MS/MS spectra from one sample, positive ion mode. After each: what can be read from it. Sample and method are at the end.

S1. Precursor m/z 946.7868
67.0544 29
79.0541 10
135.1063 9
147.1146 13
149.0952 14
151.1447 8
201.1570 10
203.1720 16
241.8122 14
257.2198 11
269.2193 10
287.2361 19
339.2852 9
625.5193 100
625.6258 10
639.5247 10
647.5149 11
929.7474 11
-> Ion formula C61H104NO6+; adduct and structure open. RT 10.0 min.
Fragment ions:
m/z 67.0544 C5H7+
m/z 79.0541 C6H7+
m/z 149.0952 C10H13O+
m/z 287.2361 C20H31O+
m/z 625.6258 C44H81O+

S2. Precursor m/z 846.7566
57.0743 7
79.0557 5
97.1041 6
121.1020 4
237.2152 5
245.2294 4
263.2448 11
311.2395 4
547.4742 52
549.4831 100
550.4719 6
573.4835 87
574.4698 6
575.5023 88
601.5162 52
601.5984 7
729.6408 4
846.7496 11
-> Lipid: TG 50:3 (C53H96O6, [M+NH4]+). RT 10.1 min.
Fragment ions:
m/z 575.5023 C37H67O4+
m/z 601.5162 C39H69O4+
m/z 846.7496 precursor

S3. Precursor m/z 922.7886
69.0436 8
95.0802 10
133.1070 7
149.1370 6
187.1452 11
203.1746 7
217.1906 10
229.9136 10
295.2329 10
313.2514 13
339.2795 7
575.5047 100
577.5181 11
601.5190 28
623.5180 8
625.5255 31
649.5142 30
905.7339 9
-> Ion formula C59H104NO6+; adduct and structure open. Class: Glycerolipids. RT 10.2 min.
Fragment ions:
m/z 313.2514 C22H33O+
m/z 575.5047 C40H65NO+•
m/z 577.5181 C37H69O4+
m/z 601.5190 C39H69O4+

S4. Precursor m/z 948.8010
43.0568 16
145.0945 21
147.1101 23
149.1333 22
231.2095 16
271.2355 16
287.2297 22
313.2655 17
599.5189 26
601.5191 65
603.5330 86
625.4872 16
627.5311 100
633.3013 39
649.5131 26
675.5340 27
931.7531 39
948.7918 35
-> Level 3: TG 58:8 | C61H102O6 | [M+NH4]+. RT 10.3 min.
Fragment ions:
m/z 231.2095 C17H27+
m/z 599.5189 C43H67O+
m/z 601.5191 C39H69O4+
m/z 603.5330 C39H71O4+
m/z 627.5311 C41H71O4+
m/z 675.5340 C45H71O4+
m/z 948.7918 precursor

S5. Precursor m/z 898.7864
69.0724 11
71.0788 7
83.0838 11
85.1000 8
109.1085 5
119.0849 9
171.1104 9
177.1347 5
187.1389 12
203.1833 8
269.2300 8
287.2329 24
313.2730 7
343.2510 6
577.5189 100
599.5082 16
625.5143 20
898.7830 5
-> Ion formula probably C57H104NO6+. RT 10.5 min.
Fragment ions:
m/z 85.1000 C6H13+
m/z 119.0849 C9H11+
m/z 313.2730 C19H37O3+
m/z 577.5189 C37H69O4+
m/z 898.7830 precursor

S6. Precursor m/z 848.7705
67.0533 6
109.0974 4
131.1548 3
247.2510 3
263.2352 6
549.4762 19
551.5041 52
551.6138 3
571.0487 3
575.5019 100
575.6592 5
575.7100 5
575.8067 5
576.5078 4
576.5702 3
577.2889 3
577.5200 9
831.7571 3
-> Level 3: TG 50:2 | C53H98O6 | [M+NH4]+. RT 10.6 min.
Fragment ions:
m/z 67.0533 C5H7+
m/z 263.2352 C18H31O+
m/z 575.5019 C37H67O4+

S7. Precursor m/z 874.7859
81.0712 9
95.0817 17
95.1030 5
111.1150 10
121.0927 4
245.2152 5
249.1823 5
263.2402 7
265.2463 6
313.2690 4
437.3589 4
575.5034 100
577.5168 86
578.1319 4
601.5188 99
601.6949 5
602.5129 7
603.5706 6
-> triacylglycerol; TG 52:3; C55H100O6; [M+NH4]+. Sum composition; the individual chains are not resolved. RT 10.6 min.
Fragment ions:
m/z 575.5034 C37H67O4+
m/z 577.5168 C37H69O4+
m/z 601.5188 C39H69O4+
m/z 602.5129 C38H68NO4+
m/z 603.5706 C40H75O3+

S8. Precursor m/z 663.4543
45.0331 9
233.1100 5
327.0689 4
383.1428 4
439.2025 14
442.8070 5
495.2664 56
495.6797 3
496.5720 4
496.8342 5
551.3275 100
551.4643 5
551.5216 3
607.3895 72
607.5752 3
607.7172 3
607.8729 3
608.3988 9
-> Tris(2,4-di-tert-butylphenyl)phosphate, CC(C)(C)c1ccc(OP(=O)(Oc2ccc(C(C)(C)C)cc2C(C)(C)C)Oc2ccc(C(C)(C)C)cc2C(C)(C)C)c(C(C)(C)C)c1; C42H63O4P, [M+H]+. No standard was run. Class: Organic phosphoric acids and derivatives. RT 10.7 min.
Ranked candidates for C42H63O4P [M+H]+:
0.91 Tris(2,4-di-tert-butylphenyl)phosphate, CC(C)(C)c1ccc(OP(=O)(Oc2ccc(C(C)(C)C)cc2C(C)(C)C)Oc2ccc(C(C)(C)C)cc2C(C)(C)C)c(C(C)(C)C)c1
0.09 other
Fragment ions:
m/z 45.0331 C2H5O+
m/z 439.2025 C26H32O4P+
m/z 495.2664 C30H40O4P+ (loss of C12H24)
m/z 551.3275 C34H48O4P+ (loss of C8H16)
m/z 607.3895 C38H56O4P+ (loss of C4H8)

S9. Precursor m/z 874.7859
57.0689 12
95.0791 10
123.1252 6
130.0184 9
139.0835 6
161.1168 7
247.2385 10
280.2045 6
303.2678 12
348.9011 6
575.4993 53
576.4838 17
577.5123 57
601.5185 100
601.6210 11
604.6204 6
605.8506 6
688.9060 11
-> [M+NH4]+ of TG 52:3, C55H100O6 (rule-based lipid annotation). RT 10.8 min.
Fragment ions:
m/z 57.0689 C4H9+
m/z 161.1168 C8H17O3+
m/z 280.2045 C20H26N+
m/z 303.2678 C21H35O+
m/z 575.4993 C37H67O4+
m/z 601.5185 C39H69O4+

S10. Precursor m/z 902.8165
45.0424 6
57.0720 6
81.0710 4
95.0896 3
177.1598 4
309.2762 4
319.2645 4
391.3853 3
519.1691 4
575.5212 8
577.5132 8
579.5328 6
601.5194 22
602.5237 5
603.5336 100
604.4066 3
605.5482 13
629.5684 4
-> [M+NH4]+ of TG 54:3, C57H104O6 (rule-based lipid annotation). Only the total of carbons and double bonds is known. RT 11.0 min.
Fragment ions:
m/z 575.5212 C34H71O6+
m/z 579.5328 C37H71O4+
m/z 601.5194 C39H69O4+
m/z 603.5336 C39H71O4+
m/z 605.5482 C39H73O4+
m/z 629.5684 C38H77O6+

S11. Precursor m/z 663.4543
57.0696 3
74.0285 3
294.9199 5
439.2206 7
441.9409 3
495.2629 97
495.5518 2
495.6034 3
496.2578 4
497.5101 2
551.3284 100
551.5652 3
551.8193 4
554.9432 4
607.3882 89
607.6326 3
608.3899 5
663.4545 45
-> Tris(2,4-di-tert-butylphenyl)phosphate, CC(C)(C)c1ccc(OP(=O)(Oc2ccc(C(C)(C)C)cc2C(C)(C)C)Oc2ccc(C(C)(C)C)cc2C(C)(C)C)c(C(C)(C)C)c1; C42H63O4P, [M+H]+. No standard was run. RT 12.0 min.
Ranked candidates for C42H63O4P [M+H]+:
0.91 Tris(2,4-di-tert-butylphenyl)phosphate, CC(C)(C)c1ccc(OP(=O)(Oc2ccc(C(C)(C)C)cc2C(C)(C)C)Oc2ccc(C(C)(C)C)cc2C(C)(C)C)c(C(C)(C)C)c1
0.09 other
Fragment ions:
m/z 495.2629 C30H40O4P+ (loss of C12H24)
m/z 551.3284 C34H48O4P+ (loss of C8H16)
m/z 607.3882 C38H56O4P+ (loss of C4H8)
m/z 663.4545 precursor

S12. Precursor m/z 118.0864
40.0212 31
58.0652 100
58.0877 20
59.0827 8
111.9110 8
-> Ion formula C5H12NO2+; adduct and structure open. RT 12.8 min.
Fragment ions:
m/z 58.0652 C3H8N+ (loss of C2H4O2)

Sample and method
Organism: Rattus norvegicus
Method: lipidomics CSH MS/MS positive
Treatment: resistant starch (high-amylose starch)
Group: pooled sample per diet group
Material: plasma
Study: Metabolomics Workbench ST000343 - GNPS - Modification of metabolites by gut microbiota in response to diet
